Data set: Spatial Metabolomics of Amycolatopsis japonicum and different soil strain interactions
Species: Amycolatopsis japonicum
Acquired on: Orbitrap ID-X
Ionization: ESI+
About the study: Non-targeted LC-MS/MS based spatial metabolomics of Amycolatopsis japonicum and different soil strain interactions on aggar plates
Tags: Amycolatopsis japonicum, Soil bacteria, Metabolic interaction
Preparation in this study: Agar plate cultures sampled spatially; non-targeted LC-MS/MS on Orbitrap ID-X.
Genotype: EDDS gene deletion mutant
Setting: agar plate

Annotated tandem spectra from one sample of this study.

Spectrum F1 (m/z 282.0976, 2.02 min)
Intense (>50%): 152.0704 [C8H10NO2+], 85.0280 [C4H5O2+] | Moderate (10-50%): 134.0598 [C8H8NO+], 165.1021, 218.0816 [C12H12NO3+ (loss of CH2O2 + H2O)], 57.0332 [C3H5O+], 282.0982 [C13H16NO6+ precursor] | Faint (<10%): 134.0962 [C9H12N+], 190.0863 [C11H12NO2+ (loss of C2H4O4)], 193.0970, 264.0864 [C13H14NO5+ (loss of H2O)], 131.0338 [C5H7O4+], 236.0923 [C12H14NO4+ (loss of CH2O2)], 110.0598 [C6H8NO+], 148.0758, 192.0654, 124.0753, 136.0619
Result: The ion is C13H16NO6+. Confidence 0.94.

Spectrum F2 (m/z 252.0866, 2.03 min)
Intense (>50%): 188.0706 [C11H10NO2+ (loss of CH2O2 + H2O)] | Moderate (10-50%): 206.0813 [C11H12NO3+ (loss of CH2O2)], 122.0598 [C7H8NO+], 206.1040, 85.0281 [C4H5O2+], 178.0862 [C10H12NO2+ (loss of C2H2O3)], 94.0648 [C6H8N+], 252.0859 [C12H14NO5+ precursor], 144.0805 [C10H10N+], 178.0496 [C9H8NO3+ (loss of C3H6O2)], 95.0486 [C6H7O+], 134.0602 [C8H8NO+] | Faint (<10%): 146.0598 [C9H8NO+], 224.0565, 84.0442 [C4H6NO+], 136.0758 [C8H10NO+], 160.0753 [C10H10NO+ (loss of C2H4O4)], 107.0487 [C7H7O+]
Result: The ion is C12H14NO5+. Confidence 1.00.

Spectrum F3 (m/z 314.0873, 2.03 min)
Intense (>50%): 226.0710 [C10H12NO5+ (loss of C3H4O3)], 134.0597 [C8H8NO+] | Moderate (10-50%): 96.0440 [C5H6NO+], 180.0653 [C9H10NO3+], 182.0446 [C8H8NO4+], 84.0440 [C4H6NO+], 85.0280 [C4H5O2+], 162.0546 [C9H8NO2+], 136.0390 [C7H6NO2+], 108.0440 [C6H6NO+], 154.0494 [C7H8NO3+], 130.0495 [C5H8NO3+], 200.0552 [C8H10NO5+] | Faint (<10%): 138.0548 [C7H8NO2+], 110.0594 [C6H8NO+], 70.0284 [C3H4NO+], 148.0603 [C5H10NO4+], 156.0652 [C7H10NO3+]
Result: The ion is C13H16NO8+. Confidence 0.99.

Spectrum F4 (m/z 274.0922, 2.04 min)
Intense (>50%): 210.0762 [C10H12NO4+ (loss of CH2O2 + H2O)], 168.0656 [C8H10NO3+] | Moderate (10-50%): 128.0706 [C6H10NO2+], 192.0655 [C10H10NO3+ (loss of CH6O4)], 83.0491 [C5H7O+], 128.0342 [C5H6NO3+], 140.0707 [C7H10NO2+], 182.0813 [C9H12NO3+ (loss of C2H4O4)], 150.0550 [C8H8NO2+], 164.0706 [C9H10NO2+], 122.0600 [C7H8NO+], 196.0603 [C9H10NO4+ (loss of C2H6O3)], 84.0443 [C4H6NO+], 111.0440 [C6H7O2+], 100.0393 [C4H6NO2+], 129.0546 [C6H9O3+] | Faint (<10%): 110.0600 [C6H8NO+], 178.0500 [C9H8NO3+ (loss of C2H8O4)]
Result: C11H16NO7+; most likely C11H15NO7 as [M+H]+. No structure assigned. Confidence 0.76.

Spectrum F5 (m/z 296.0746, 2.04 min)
Intense (>50%): 252.0845 [C10H15NNaO5+ (loss of CO2)] | Moderate (10-50%): 108.0442 [C6H6NO+], 182.0452 [C8H8NO4+], 154.0500 [C7H8NO3+], 296.0744 [C11H15NNaO7+ precursor], 111.0676 | Faint (<10%): 204.0653 [C11H10NO3+ (loss of H5NaO4)], 126.0550 [C6H8NO2+], 136.0401, 110.0597 [C6H8NO+], 134.0964 [C9H12N+], 85.0282 [C4H5O2+], 192.0650 [C10H10NO3+], 84.0442 [C4H6NO+], 168.0657 [C8H10NO3+], 250.0711, 208.0961, 148.0755 [C9H10NO+]
Result: The ion is C11H15NNaO7+. Another ion of the same compound would help confirm this. Confidence 0.95.

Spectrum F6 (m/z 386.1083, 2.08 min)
Intense (>50%): 227.0789 [C10H13NO5+•] | Moderate (10-50%): 155.0575 [C7H9NO3+•], 228.0867 [C10H14NO5+], 84.0442 [C4H6NO+] | Faint (<10%): 130.0497 [C5H8NO3+], 110.0599 [C6H8NO+], 182.0809 [C9H12NO3+], 180.0656 [C9H10NO3+], 226.0714 [C10H12NO5+], 163.0630, 148.0604 [C5H10NO4+], 386.1082 [C16H20NO10+ precursor], 165.0544 [C9H9O3+], 181.0731, 136.0754 [C8H10NO+], 177.0544 [C10H9O3+], 135.0678, 102.0553
Result: Best ion formula, uncertain: C16H20NO10+. Confidence 0.76.

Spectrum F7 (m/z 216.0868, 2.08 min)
Intense (>50%): 110.0599 [C6H8NO+], 83.0490 [C5H7O+], 111.0439 [C6H7O2+], 88.0391 [C3H6NO2+] | Moderate (10-50%): 67.0541 [C5H7+], 129.0545 [C6H9O3+ (loss of C3H5NO2)], 124.0756 [C7H10NO+ (loss of C2H4O4)], 55.0178 [C3H3O+], 87.0439 [C4H7O2+], 152.0705 [C8H10NO2+ (loss of CH2O2 + H2O)], 55.0541 [C4H7+], 170.0812 [C8H12NO3+ (loss of CH2O2)], 138.0550 [C7H8NO2+ (loss of C2H6O3)] | Faint (<10%): 114.0549 [C5H8NO2+], 94.0650 [C6H8N+], 128.0705 [C6H10NO2+ (loss of C3H4O3)], 65.0385 [C5H5+], 101.0596 [C5H9O2+]
Result: C9H14NO5+; most likely C9H13NO5 as [M+H]+. No structure assigned. Confidence 0.95.

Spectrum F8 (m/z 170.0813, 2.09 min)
Intense (>50%): 124.0763 [C7H10NO+ (loss of CH2O2)], 96.0812 [C6H10N+ (loss of C2H2O3)] | Moderate (10-50%): 110.0606 [C6H8NO+ (loss of C2H4O2)], 55.0544 [C4H7+], 97.0526, 82.0654 [C5H8N+ (loss of C3H4O3)], 170.0824 [C8H12NO3+ precursor], 79.0544 [C6H7+ (loss of C2H5NO3)], 128.0712 [C6H10NO2+ (loss of C2H2O)], 83.0494 [C5H7O+ (loss of C3H5NO2)] | Faint (<10%): 86.0604 [C4H8NO+ (loss of C4H4O2)], 70.9581, 96.0448 [C5H6NO+ (loss of C3H6O2)], 111.0685, 55.0180 [C3H3O+], 81.0576, 68.0497 [C4H6N+], 111.0445 [C6H7O2+ (loss of C2H5NO)]
Result: The ion is C8H12NO3+. Confidence 0.99.

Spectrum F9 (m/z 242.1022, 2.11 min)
Intense (>50%): 150.0912 [C9H12NO+ (loss of C2H4O4)] | Moderate (10-50%): 122.0963 [C8H12N+], 84.0442 [C4H6NO+], 196.0967 [C10H14NO3+ (loss of CH2O2)], 112.0755 [C6H10NO+], 178.0864 [C10H12NO2+ (loss of CH2O2 + H2O)], 67.0540 [C5H7+], 95.0489 [C6H7O+], 111.0676, 96.0442 [C5H6NO+], 85.0282 [C4H5O2+], 242.1023 [C11H16NO5+ precursor], 114.0548 [C5H8NO2+] | Faint (<10%): 136.0757 [C8H10NO+], 168.1017 [C9H14NO2+ (loss of C2H2O3)], 124.0756 [C7H10NO+], 94.0650 [C6H8N+], 182.0814 [C9H12NO3+ (loss of C2H4O2)]
Result: The ion is C11H16NO5+. Likely class: Carboxylic acids and derivatives. Confidence 0.99.

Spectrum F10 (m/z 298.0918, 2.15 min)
Intense (>50%): 228.0870 [C10H14NO5+ (loss of C3H2O2)], 122.0599 [C7H8NO+], 136.0757 [C8H10NO+], 252.0870 [C12H14NO5+ (loss of CH2O2)], 85.0282 [C4H5O2+] | Moderate (10-50%): 182.0814 [C9H12NO3+], 84.0442 [C4H6NO+], 164.0704 [C9H10NO2+], 71.0488 [C4H7O+], 98.0599 [C5H8NO+], 109.0647 [C7H9O+], 210.0401 [C9H8NO5+ (loss of C4H8O2)], 206.0815 [C11H12NO3+ (loss of C2H4O4)], 188.0708 [C11H10NO2+], 160.0754 [C10H10NO+], 123.0913, 210.0752 [C10H12NO4+ (loss of C3H4O3)], 234.0766 [C12H12NO4+ (loss of CH2O2 + H2O)]
Result: C13H16NO7+; most likely C13H15NO7 as [M+H]+. No structure assigned. Confidence 0.84.

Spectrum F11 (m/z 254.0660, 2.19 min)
Intense (>50%): 154.0498 [C7H8NO3+], 182.0449 [C8H8NO4+ (loss of C3H4O2)] | Moderate (10-50%): 190.0862 | Faint (<10%): 136.0394 [C7H6NO2+], 254.0657 [C11H12NO6+ precursor], 108.0444 [C6H6NO+], 124.0757 [C7H10NO+], 134.0601 [C8H8NO+], 236.0919, 162.0917, 208.0970, 134.0964, 126.0548, 148.0759, 160.0759, 208.0602, 66.0338, 85.0284
Result: The ion is C11H12NO6+. Confidence 0.95.

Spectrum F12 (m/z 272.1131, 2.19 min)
Intense (>50%): 166.0863 [C9H12NO2+] | Moderate (10-50%): 212.0921 [C10H14NO4+ (loss of C2H4O2)], 167.0703 [C9H11O3+], 121.0646 [C8H9O+], 74.0234 [C2H4NO2+], 181.0858 [C10H13O3+ (loss of C2H5NO3)], 226.1078 [C11H16NO4+ (loss of CH2O2)], 93.0696 [C7H9+], 124.0755 [C7H10NO+], 148.0755 [C9H10NO+] | Faint (<10%): 84.0443 [C4H6NO+], 85.0282 [C4H5O2+], 180.1028, 149.0597 [C9H9O2+], 152.0705 [C8H10NO2+], 210.0758 [C10H12NO4+ (loss of C2H6O2)], 254.1032, 107.0737
Result: The ion is C12H18NO6+. Confidence 0.99.
